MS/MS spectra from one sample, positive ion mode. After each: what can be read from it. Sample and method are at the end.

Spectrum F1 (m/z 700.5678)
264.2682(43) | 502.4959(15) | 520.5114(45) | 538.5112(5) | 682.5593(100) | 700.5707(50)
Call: Level 3: C40H77NO8 | [M+H]+ | HexCer 18:1;O2/16:0 or isomer. Double-bond positions are not determined. tR 6.0 min.

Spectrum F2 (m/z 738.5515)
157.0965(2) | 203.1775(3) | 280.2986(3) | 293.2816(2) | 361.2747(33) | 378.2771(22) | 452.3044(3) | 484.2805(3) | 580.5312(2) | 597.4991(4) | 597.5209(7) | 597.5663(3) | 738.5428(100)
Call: Not annotated. tR 6.9 min.

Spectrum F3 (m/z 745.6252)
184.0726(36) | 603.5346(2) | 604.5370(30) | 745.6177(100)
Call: Lipid: SM 37:1;O2 (C42H85N2O6P, [M+H]+). tR 6.9 min.

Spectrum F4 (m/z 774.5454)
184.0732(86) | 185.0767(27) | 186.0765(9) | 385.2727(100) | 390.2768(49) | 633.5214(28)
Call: Composition C45H77NO7P+; not identified further. Estimated probability 0.99. tR 6.7 min.

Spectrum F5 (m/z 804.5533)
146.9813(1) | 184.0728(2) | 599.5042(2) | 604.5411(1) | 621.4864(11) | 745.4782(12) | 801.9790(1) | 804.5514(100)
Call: Likely formula C44H80NO8P ([M+Na]+, ion C44H80NNaO8P+). Estimated probability 0.91. tR 6.0 min.

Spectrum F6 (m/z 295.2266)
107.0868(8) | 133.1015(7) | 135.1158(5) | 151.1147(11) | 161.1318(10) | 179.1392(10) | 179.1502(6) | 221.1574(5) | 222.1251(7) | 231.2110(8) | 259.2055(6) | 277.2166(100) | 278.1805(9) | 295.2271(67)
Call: Likely formula C18H30O3 ([M+H]+, ion C18H31O3+). Likely class: Fatty Acyls. Estimated probability 0.90. tR 0.7 min.

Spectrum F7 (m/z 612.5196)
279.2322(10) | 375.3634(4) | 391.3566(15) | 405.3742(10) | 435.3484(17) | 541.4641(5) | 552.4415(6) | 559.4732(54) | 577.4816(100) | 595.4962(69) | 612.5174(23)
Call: Likely formula C36H66O6 ([M+NH4]+, ion C36H70NO6+). Estimated probability 0.86. tR 2.2 min.

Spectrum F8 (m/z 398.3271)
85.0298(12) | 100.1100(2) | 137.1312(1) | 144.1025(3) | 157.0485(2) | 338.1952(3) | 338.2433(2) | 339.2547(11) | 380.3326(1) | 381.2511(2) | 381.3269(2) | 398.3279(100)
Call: Level 3: CAR 16:1 | C23H43NO4 | [M+H]+. The chain is known only by its carbons and double bonds. tR 1.1 min.

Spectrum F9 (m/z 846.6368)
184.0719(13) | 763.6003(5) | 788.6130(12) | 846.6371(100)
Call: ether phosphatidylcholine; PC O-42:7; C50H88NO7P; [M+H]+. tR 7.3 min.

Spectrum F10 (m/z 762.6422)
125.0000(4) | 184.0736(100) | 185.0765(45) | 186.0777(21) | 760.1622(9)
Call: Level 3: PC O-35:0 | C43H88NO7P | [M+H]+. tR 6.8 min.

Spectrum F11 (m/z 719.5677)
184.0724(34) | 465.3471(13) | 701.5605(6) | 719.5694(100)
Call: Likely formula C39H79N2O7P ([M+H]+, ion C39H80N2O7P+). Estimated probability 0.92. tR 4.8 min.

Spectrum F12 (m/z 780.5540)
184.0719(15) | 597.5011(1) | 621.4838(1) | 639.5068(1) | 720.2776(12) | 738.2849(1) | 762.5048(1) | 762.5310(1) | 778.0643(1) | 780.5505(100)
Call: Composition C44H79NO8P+; not identified further. Estimated probability 0.92. tR 4.7 min.

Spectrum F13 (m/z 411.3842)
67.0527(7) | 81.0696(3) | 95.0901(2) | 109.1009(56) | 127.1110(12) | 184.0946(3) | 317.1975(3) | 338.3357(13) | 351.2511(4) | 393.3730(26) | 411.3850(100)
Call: Composition C26H51O3+; not identified further. Estimated probability 1.00. tR 4.5 min.

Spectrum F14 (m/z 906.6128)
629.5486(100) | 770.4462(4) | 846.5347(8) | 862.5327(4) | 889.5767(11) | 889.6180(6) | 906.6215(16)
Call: Likely formula C47H85O13P ([M+NH4]+, ion C47H89NO13P+). Likely class: Glycerophospholipids. Estimated probability 0.96. tR 6.1 min.

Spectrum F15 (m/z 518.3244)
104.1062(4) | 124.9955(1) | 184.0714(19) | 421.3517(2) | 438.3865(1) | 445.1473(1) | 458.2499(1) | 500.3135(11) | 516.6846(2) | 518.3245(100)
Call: [M+H]+ of LPC 18:3, C26H48NO7P (rule-based lipid annotation). The chain is known only by its carbons and double bonds. tR 1.1 min.

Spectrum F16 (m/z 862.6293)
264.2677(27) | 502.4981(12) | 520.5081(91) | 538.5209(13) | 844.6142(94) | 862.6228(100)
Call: Lipid Hex2Cer 18:1;O2/16:0 (C46H87NO13, [M+H]+), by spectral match. tR 5.8 min.

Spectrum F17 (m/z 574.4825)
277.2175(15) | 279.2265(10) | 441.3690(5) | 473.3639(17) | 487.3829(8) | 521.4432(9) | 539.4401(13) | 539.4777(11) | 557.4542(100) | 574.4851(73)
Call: Composition C36H64NO4+; not identified further. Estimated probability 0.99. tR 3.5 min.

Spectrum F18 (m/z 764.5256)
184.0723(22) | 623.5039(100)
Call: Composition C43H75NO8P+; not identified further. Estimated probability 0.99. tR 6.1 min.

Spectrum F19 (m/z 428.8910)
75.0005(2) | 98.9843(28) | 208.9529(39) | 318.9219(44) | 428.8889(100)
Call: Likely formula C9H15Cl6O4P ([M+H]+, ion C9H16Cl6O4P+). Estimated probability 1.00. tR 0.7 min.
Possible structures for C9H15Cl6O4P [M+H]+ (probability): 11% Tris(1,3-dichloro-2-propyl) phosphate, O=P(OC(CCl)CCl)(OC(CCl)CCl)OC(CCl)CCl; 89% something else

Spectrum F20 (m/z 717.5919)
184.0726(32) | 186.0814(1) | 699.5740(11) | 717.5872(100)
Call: Level 3: SM 35:1;O2 | C40H81N2O6P | [M+H]+. Only the total of carbons and double bonds is known. tR 5.8 min.

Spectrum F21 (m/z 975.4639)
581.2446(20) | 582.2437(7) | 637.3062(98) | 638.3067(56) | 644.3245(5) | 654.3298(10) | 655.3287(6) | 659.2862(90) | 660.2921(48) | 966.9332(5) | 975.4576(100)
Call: No confident match or formula. tR 2.6 min.

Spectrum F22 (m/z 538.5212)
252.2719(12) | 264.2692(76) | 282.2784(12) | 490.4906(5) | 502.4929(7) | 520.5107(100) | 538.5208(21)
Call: Cer 18:1;O2/16:0, C34H67NO3, [M+H]+; ceramide by its class-specific fragments. tR 5.8 min.

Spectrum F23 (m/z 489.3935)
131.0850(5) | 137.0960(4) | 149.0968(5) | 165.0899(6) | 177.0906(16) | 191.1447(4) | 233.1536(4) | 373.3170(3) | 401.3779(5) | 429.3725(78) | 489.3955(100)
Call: Composition C31H53O4+; not identified further. Estimated probability 0.98. tR 5.7 min.

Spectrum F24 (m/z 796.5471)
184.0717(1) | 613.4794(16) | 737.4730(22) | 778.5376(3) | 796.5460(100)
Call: [M+Na]+ of PC 34:2;O, C42H80NO9P. Estimated probability 0.92. tR 4.4 min.

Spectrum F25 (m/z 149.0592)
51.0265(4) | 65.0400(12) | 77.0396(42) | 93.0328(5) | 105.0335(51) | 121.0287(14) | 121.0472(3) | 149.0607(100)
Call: Composition C9H9O2+; not identified further. Estimated probability 1.00. tR 0.7 min.
Possible structures (probability): 39% 2-Hydroxyethyl benzoate, O=C(OCCO)c1ccccc1 as [M+H-H2O]+; 6% 2-phenyl-1,3-dioxolan-2-ol, OC1(c2ccccc2)OCCO1 as [M+H-H2O]+; 6% Vinyl benzoate, C=COC(=O)c1ccccc1 as [M+H]+; 4% Cinnamic acid, O=C(O)C=Cc1ccccc1 as [M+H]+; 45% something else

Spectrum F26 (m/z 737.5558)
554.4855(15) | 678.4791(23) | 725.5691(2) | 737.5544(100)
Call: Likely formula C40H79N2O6P ([M+Na]+, ion C40H79N2NaO6P+). Estimated probability 0.99. tR 5.7 min.

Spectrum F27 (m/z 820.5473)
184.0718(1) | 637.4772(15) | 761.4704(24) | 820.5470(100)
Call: Likely formula C44H80NO9P ([M+Na]+, ion C44H80NNaO9P+). Likely class: Glycerophospholipids. Estimated probability 0.92. tR 4.7 min.

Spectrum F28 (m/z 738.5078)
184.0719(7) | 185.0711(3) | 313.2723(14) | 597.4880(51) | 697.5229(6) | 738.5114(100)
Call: Composition C41H73NO8P+; not identified further. Estimated probability 0.99. tR 5.0 min.

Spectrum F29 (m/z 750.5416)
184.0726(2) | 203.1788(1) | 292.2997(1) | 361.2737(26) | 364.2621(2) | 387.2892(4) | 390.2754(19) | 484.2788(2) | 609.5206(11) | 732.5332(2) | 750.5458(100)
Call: Composition C43H77NO7P+; not identified further. Estimated probability 0.99. tR 6.8 min.

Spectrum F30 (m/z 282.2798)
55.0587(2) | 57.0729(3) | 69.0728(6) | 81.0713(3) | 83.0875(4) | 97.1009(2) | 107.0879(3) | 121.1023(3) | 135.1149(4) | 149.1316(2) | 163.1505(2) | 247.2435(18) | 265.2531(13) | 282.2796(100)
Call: Composition C18H36NO+; not identified further. Estimated probability 1.00. tR 2.6 min.

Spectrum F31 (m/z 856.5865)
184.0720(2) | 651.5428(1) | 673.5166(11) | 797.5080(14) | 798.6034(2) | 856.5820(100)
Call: Likely formula C48H84NO8P ([M+Na]+, ion C48H84NNaO8P+). Likely class: Glycerophospholipids. Estimated probability 0.91. tR 6.8 min.

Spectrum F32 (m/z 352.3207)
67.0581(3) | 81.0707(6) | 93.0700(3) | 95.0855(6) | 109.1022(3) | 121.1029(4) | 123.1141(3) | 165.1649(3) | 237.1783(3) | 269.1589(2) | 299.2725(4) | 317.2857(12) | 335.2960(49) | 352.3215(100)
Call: Composition C22H42NO2+; not identified further. Estimated probability 0.99. tR 2.1 min.

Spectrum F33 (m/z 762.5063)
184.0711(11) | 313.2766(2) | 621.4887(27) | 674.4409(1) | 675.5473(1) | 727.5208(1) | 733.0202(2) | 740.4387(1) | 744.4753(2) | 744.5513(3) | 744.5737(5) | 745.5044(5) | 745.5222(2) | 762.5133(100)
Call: Formula only (level 4): ion C43H73NO8P+; adduct uncertain. tR 5.0 min.

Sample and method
Source: Homo sapiens
Study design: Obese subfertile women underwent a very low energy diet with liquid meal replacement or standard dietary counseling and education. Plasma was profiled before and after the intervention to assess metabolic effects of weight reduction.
Material: plasma
Study: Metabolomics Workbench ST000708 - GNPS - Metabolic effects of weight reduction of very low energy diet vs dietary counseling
